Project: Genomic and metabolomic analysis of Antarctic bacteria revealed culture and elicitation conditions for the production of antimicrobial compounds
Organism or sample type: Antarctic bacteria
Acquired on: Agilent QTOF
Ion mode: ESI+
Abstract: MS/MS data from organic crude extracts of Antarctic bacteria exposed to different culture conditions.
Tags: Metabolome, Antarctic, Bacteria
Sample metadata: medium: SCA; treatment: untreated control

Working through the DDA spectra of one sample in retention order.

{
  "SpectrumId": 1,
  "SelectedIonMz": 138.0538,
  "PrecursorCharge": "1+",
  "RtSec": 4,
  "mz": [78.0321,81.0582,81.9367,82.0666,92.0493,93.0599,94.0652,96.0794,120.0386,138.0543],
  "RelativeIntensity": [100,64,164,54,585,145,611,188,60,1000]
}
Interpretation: The ion is C7H8NO2+. Confidence 1.00.
Peak assignments: 78.0321 C5H4N+; 92.0493 C6H6N+; 94.0652 C6H8N+; 138.0543 precursor

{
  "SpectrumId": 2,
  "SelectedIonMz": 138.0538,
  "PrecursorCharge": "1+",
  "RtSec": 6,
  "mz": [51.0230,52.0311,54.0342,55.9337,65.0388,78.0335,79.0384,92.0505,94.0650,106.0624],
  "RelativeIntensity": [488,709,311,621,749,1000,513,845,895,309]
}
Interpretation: The ion is C7H8NO2+. Confidence 1.00.
Peak assignments: 51.0230 C4H3+; 54.0342 C3H4N+; 65.0388 C5H5+; 78.0335 C5H4N+; 92.0505 C6H6N+; 94.0650 C6H8N+

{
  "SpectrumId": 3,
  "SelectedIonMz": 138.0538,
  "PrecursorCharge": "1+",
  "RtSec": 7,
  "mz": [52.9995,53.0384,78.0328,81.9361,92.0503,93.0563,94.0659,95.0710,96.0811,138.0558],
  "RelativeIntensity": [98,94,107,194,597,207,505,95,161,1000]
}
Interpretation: The ion is C7H8NO2+. Class: Pyridines and derivatives. Confidence 1.00.
Peak assignments: 53.0384 C4H5+; 78.0328 C5H4N+; 92.0503 C6H6N+; 94.0659 C6H8N+; 138.0558 precursor

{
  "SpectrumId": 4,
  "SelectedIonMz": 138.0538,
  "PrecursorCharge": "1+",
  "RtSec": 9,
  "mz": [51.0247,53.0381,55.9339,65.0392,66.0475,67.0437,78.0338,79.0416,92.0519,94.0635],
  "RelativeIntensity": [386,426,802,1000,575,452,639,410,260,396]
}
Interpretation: The ion is C7H8NO2+. Confidence 1.00.
Peak assignments: 53.0381 C4H5+; 65.0392 C5H5+; 78.0338 C5H4N+; 94.0635 C6H8N+

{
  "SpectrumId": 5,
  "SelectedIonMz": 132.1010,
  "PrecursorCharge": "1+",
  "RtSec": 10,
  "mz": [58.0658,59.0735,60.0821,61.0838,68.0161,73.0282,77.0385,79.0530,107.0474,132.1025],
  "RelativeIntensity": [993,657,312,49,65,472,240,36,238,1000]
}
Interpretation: Likely formula C6H13NO2 ([M+H]+, ion C6H14NO2+). Confidence 0.90.
Chance of each structure for C6H13NO2 [M+H]+: Beta-alanine betaine, C[N+](C)(C)CCC(=O)[O-] 56%; none of these 44%
Peak assignments: 58.0658 C3H8N+; 60.0821 C3H10N+; 73.0282 C3H5O2+; 132.1025 precursor

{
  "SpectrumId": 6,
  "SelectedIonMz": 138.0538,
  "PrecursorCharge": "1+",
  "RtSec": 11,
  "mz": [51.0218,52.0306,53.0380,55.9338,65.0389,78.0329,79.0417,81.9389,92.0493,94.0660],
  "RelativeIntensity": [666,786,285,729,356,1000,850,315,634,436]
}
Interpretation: The ion is C7H8NO2+. Confidence 1.00.
Peak assignments: 51.0218 C4H3+; 53.0380 C4H5+; 65.0389 C5H5+; 78.0329 C5H4N+; 92.0493 C6H6N+; 94.0660 C6H8N+

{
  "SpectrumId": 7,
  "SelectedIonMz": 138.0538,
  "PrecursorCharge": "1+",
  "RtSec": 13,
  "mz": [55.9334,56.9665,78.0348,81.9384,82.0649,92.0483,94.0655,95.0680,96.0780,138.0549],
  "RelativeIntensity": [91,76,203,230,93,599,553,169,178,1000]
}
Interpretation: The ion is C7H8NO2+. Confidence 1.00.
Peak assignments: 78.0348 C5H4N+; 82.0649 C5H8N+; 92.0483 C6H6N+; 94.0655 C6H8N+; 138.0549 precursor

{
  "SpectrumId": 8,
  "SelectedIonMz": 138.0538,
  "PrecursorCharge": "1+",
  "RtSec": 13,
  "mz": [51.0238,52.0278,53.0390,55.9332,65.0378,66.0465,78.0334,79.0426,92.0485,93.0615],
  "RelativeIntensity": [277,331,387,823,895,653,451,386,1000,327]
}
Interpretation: The ion is C7H8NO2+. Class: Pyridines and derivatives. Confidence 1.00.
Peak assignments: 51.0238 C4H3+; 53.0390 C4H5+; 65.0378 C5H5+; 78.0334 C5H4N+; 92.0485 C6H6N+

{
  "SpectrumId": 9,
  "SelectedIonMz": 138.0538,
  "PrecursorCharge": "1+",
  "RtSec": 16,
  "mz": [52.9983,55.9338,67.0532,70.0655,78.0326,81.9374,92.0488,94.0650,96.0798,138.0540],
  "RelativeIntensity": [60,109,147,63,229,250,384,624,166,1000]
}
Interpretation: The ion is C7H8NO2+. Confidence 1.00.
Peak assignments: 67.0532 C5H7+; 78.0326 C5H4N+; 92.0488 C6H6N+; 94.0650 C6H8N+; 138.0540 precursor

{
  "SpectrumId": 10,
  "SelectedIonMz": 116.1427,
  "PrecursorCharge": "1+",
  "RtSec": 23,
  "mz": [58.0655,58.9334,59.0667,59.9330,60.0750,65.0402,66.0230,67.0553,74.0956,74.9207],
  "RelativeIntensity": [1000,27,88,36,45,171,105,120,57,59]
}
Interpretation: The ion is C7H18N+. Class: Organonitrogen compounds. Confidence 1.00.
Chance of each structure for C7H18N [M]+: butyl(trimethyl)azanium, CCCC[N+](C)(C)C 20%; none of these 80%
Peak assignments: 58.0655 C3H8N+; 74.0956 C4H12N+

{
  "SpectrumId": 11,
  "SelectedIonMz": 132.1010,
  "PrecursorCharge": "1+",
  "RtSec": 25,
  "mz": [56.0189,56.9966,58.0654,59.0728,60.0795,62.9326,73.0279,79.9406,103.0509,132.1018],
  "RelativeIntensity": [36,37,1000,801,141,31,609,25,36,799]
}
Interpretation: The ion is C6H14NO2+. Class: Organonitrogen compounds. Confidence 1.00.
Chance of each structure for C6H13NO2 [M+H]+: Beta-alanine betaine, C[N+](C)(C)CCC(=O)[O-] 45%; none of these 55%
Peak assignments: 58.0654 C3H8N+; 60.0795 C3H10N+; 73.0279 C3H5O2+; 132.1018 precursor

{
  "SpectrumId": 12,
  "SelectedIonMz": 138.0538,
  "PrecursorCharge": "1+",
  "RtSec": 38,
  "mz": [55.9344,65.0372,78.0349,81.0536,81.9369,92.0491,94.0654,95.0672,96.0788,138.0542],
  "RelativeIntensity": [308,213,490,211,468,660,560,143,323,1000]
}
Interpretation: The ion is C7H8NO2+. Confidence 1.00.
Peak assignments: 65.0372 C5H5+; 78.0349 C5H4N+; 92.0491 C6H6N+; 94.0654 C6H8N+; 138.0542 precursor

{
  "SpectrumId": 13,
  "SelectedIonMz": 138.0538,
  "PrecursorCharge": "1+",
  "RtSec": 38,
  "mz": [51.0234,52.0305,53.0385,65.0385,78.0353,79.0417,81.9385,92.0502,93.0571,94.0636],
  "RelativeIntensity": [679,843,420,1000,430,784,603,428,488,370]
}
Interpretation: The ion is C7H8NO2+. Class: Pyridines and derivatives. Confidence 1.00.
Peak assignments: 51.0234 C4H3+; 53.0385 C4H5+; 65.0385 C5H5+; 92.0502 C6H6N+; 94.0636 C6H8N+

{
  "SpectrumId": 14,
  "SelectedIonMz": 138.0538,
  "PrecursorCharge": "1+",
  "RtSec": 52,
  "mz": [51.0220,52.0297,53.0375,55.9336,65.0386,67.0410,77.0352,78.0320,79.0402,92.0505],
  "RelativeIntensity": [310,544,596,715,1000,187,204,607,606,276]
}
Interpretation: The ion is C7H8NO2+. Confidence 1.00.
Peak assignments: 51.0220 C4H3+; 53.0375 C4H5+; 65.0386 C5H5+; 78.0320 C5H4N+; 92.0505 C6H6N+

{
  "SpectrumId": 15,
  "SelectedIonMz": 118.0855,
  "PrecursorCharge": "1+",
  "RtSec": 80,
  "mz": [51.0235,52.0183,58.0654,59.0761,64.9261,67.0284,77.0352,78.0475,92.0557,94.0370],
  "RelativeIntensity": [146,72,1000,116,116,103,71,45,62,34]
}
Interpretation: The ion is C5H12NO2+. Confidence 0.97.
Peak assignments: 51.0235 C4H3+; 52.0183 C3H2N+; 58.0654 C3H8N+

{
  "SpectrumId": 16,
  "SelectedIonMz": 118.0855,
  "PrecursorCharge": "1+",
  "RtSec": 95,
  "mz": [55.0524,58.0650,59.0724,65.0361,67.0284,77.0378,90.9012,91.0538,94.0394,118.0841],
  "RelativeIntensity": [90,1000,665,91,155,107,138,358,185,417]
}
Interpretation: The ion is C5H12NO2+. Confidence 0.96.
Peak assignments: 55.0524 C4H7+; 58.0650 C3H8N+

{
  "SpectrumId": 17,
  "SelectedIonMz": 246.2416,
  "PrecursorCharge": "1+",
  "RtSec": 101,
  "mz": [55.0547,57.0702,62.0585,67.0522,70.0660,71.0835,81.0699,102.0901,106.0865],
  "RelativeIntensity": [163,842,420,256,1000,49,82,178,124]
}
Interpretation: The ion is C14H32NO2+. Confidence 0.99.
Peak assignments: 55.0547 C4H7+; 57.0702 C4H9+; 81.0699 C6H9+

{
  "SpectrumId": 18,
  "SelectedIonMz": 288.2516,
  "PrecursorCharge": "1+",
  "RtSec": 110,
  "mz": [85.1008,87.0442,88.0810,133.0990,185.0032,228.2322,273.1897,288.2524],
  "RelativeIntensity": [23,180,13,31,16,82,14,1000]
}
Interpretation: The ion is C16H34NO3+. Confidence 0.98.
Peak assignments: 85.1008 C6H13+; 87.0442 C4H7O2+; 228.2322 C14H30NO+; 288.2524 precursor

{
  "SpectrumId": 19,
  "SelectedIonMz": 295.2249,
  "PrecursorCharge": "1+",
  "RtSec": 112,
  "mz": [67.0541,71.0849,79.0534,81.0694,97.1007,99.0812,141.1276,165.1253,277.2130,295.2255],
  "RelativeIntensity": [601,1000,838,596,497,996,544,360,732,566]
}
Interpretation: The ion is C18H31O3+. Confidence 1.00.
Peak assignments: 67.0541 C5H7+; 71.0849 C5H11+; 79.0534 C6H7+; 81.0694 C6H9+; 97.1007 C7H13+; 99.0812 C6H11O+; 141.1276 C9H17O+; 165.1253 C11H17O+; 277.2130 C18H29O2+; 295.2255 precursor

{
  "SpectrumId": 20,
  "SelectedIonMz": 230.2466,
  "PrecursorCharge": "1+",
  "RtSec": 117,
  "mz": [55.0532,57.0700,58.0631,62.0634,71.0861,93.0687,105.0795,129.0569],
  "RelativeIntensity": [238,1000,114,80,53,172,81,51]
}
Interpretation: The ion is C14H32NO+. Confidence 0.96.
Peak assignments: 55.0532 C4H7+; 57.0700 C4H9+; 71.0861 C5H11+

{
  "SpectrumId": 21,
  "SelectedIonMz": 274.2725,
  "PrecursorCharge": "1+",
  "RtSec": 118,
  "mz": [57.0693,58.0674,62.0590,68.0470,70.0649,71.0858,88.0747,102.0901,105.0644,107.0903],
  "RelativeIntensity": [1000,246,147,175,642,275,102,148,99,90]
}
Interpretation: The ion is C16H36NO2+. Confidence 0.99.
Peak assignments: 57.0693 C4H9+; 71.0858 C5H11+

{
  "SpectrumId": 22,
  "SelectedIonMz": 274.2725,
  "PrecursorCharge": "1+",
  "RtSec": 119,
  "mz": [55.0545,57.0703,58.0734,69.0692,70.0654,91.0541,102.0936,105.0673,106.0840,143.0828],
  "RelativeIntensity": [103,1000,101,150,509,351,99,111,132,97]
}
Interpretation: Likely formula C16H35NO2 ([M+H]+, ion C16H36NO2+). Class: Fatty Acyls. Confidence 0.92.
Chance of each structure for C16H35NO2 [M+H]+: Lauryldiethanolamine, CCCCCCCCCCCCN(CCO)CCO 39%; none of these 61%
Peak assignments: 55.0545 C4H7+; 57.0703 C4H9+; 69.0692 C5H9+; 70.0654 C4H8N+

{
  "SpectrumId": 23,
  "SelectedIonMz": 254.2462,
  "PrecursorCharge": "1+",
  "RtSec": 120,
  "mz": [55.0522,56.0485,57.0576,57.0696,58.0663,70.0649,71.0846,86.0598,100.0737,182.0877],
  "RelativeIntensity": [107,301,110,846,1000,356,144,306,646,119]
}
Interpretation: The ion is C16H32NO+. Confidence 0.99.
Peak assignments: 56.0485 C3H6N+; 57.0696 C4H9+; 58.0663 C3H8N+; 70.0649 C4H8N+; 71.0846 C5H11+; 86.0598 C4H8NO+

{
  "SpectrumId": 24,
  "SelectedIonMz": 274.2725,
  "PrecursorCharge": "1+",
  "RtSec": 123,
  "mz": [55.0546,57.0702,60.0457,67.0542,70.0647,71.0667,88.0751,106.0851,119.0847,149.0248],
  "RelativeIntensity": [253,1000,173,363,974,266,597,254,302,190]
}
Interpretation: The ion is C16H36NO2+. Confidence 1.00.
Peak assignments: 55.0546 C4H7+; 57.0702 C4H9+; 67.0542 C5H7+

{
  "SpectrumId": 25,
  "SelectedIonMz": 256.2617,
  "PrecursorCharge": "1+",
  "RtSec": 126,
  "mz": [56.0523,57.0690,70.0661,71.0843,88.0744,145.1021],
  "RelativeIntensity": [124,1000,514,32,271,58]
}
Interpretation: Likely formula C16H33NO ([M+H]+, ion C16H34NO+). Confidence 0.91.
Peak assignments: 57.0690 C4H9+; 70.0661 C4H8N+; 88.0744 C4H10NO+

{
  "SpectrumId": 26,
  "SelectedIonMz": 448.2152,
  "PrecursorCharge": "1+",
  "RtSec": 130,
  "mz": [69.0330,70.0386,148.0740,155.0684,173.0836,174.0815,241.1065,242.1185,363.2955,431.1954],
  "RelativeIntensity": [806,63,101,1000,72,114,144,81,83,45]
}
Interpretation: Likely formula C20H30O10 ([M+NH4]+, ion C20H34NO10+). Confidence 0.91.
Chance of each structure for C20H30O10 [M+NH4]+: CC1CC(=O)OC(C)CC(=O)OC(C)CC(=O)OC(C)CC(=O)OC(C)CC(=O)O1 51%; none of these 49%
Peak assignments: 69.0330 C4H5O+; 155.0684 C8H11O3+; 241.1065 C12H17O5+; 242.1185 C15H16NO2+

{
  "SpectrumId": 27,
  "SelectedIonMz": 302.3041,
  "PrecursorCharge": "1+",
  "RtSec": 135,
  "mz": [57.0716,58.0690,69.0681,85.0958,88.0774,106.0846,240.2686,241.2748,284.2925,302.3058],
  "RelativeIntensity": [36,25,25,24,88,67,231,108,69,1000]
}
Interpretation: The ion is C18H40NO2+. Confidence 1.00.
Chance of each structure: stearic acid, CCCCCCCCCCCCCCCCCC(=O)O as [M+NH4]+ 29%; 2,2'-(Tetradecylimino)diethanol, CCCCCCCCCCCCCCN(CCO)CCO as [M+H]+ 3%; none of these 68%
Peak assignments: 69.0681 C5H9+; 106.0846 C4H12NO2+; 240.2686 C16H34N+; 284.2925 C18H38NO+; 302.3058 precursor

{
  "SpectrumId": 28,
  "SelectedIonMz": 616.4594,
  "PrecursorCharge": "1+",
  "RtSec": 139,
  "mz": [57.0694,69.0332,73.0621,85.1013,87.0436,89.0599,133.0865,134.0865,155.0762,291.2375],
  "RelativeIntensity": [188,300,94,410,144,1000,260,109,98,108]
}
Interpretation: Likely formula C30H62O11 ([M+NH4]+, ion C30H66NO11+). Class: Organooxygen compounds. Confidence 0.91.
Chance of each structure for C30H62O11 [M+NH4]+: CCCCCCCCCCOCCOCCOCCOCCOCCOCCOCCOCCOCCOCCO 46%; none of these 54%
Peak assignments: 57.0694 C4H9+; 69.0332 C4H5O+; 85.1013 C6H13+; 87.0436 C4H7O2+; 89.0599 C4H9O2+; 133.0865 C6H13O3+

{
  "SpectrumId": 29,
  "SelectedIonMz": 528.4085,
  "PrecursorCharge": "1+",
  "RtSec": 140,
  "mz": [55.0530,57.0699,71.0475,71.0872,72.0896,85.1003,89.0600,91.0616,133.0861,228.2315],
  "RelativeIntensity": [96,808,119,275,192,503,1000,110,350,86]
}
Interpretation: Likely formula C26H54O9 ([M+NH4]+, ion C26H58NO9+). Confidence 0.94.
Chance of each structure for C26H54O9 [M+NH4]+: CCCCCCCCCCOCCOCCOCCOCCOCCOCCOCCOCCO 51%; none of these 49%
Peak assignments: 55.0530 C4H7+; 57.0699 C4H9+; 71.0475 C4H7O+; 85.1003 C6H13+; 89.0600 C4H9O2+; 133.0861 C6H13O3+; 228.2315 C14H30NO+

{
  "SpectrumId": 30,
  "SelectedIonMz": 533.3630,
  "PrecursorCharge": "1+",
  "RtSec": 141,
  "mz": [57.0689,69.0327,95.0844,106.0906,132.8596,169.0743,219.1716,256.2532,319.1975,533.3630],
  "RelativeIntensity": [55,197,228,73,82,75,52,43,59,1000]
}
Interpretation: Likely formula C26H54O9 ([M+Na]+, ion C26H54NaO9+). Class: Organooxygen compounds. This ion alone may not settle the call. Confidence 0.92.
Peak assignments: 57.0689 C4H9+; 69.0327 C4H5O+; 533.3630 precursor
